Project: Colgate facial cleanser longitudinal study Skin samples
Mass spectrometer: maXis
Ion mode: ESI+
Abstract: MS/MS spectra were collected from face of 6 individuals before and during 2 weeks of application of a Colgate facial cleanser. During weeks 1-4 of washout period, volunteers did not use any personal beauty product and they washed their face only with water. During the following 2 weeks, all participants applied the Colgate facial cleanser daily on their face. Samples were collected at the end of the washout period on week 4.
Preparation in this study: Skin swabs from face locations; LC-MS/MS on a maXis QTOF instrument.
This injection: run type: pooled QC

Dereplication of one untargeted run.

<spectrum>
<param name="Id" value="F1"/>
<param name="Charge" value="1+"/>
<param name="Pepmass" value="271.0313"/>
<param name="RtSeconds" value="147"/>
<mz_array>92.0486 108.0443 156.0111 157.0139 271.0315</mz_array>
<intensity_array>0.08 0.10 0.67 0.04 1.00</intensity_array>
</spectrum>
[M+H]+ of sulfamethizole (C9H10N4O2S2); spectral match. n1nc(NS(=O)(=O)c2ccc(N)cc2)sc1C. (Benzenoids / Benzene and substituted derivatives).
Annotated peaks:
- 271.0315 C9H11N4O2S2+ (precursor)
- 156.0111 C6H6NO2S+ (piece *S(=O)(=O)c1ccc(N)cc1)
- 108.0443 C6H6NO+
- 92.0486 C6H6N+ (piece *c1ccc(N)cc1)

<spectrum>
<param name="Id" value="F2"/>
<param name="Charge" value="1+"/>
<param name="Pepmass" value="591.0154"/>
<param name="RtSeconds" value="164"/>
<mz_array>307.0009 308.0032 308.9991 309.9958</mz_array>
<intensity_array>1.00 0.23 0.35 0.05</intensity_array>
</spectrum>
The ion is C20H18Cl2N8NaO4S2+. Likely class: Benzene and substituted derivatives.

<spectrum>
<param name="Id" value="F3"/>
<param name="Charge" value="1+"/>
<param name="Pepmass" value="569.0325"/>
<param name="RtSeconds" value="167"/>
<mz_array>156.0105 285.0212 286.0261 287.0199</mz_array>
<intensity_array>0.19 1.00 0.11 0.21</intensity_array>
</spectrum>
The ion is C20H19Cl2N8O4S2+. Likely class: Benzene and substituted derivatives.

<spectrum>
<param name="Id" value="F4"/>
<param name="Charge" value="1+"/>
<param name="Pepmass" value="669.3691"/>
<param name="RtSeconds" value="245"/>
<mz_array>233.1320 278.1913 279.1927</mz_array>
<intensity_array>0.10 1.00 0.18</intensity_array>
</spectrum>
The ion is C42H50N2NaO4+.
Annotated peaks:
- 278.1913 C20H24N+
- 233.1320 C18H17+
Ranked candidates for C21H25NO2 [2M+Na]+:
- 0.15 CN(C)CCCC1(OC=O)c2ccccc2CCc2ccccc21 (in silico)
- 0.85 something else

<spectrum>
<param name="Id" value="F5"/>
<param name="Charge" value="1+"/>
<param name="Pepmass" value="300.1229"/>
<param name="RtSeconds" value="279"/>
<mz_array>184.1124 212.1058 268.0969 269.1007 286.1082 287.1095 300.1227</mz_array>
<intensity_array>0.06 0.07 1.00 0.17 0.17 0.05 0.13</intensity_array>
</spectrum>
Likely formula C17H17NO4 ([M+H]+, ion C17H18NO4+).
Annotated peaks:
- 300.1227 C17H18NO4+ (precursor)
- 286.1082 C16H16NO4+ (CH2 lost)
- 268.0969 C16H14NO3+ (CH4O lost)
- 212.1058 C14H14NO+ (C3H4O3 lost)
- 184.1124 C13H14N+
Ranked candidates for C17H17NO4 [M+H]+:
- 0.20 COC(=O)c1cc2cc3c4c(c2oc1=O)CCCN4CCC3 (in silico)
- 0.80 something else

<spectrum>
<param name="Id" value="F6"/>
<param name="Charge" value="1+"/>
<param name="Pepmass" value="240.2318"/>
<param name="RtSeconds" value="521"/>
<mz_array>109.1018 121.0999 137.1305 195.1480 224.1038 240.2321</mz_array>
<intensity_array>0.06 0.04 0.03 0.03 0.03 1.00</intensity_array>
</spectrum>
The ion is C15H30NO+.
Annotated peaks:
- 240.2321 C15H30NO+ (precursor)
- 121.0999 C9H13+
- 109.1018 C8H13+
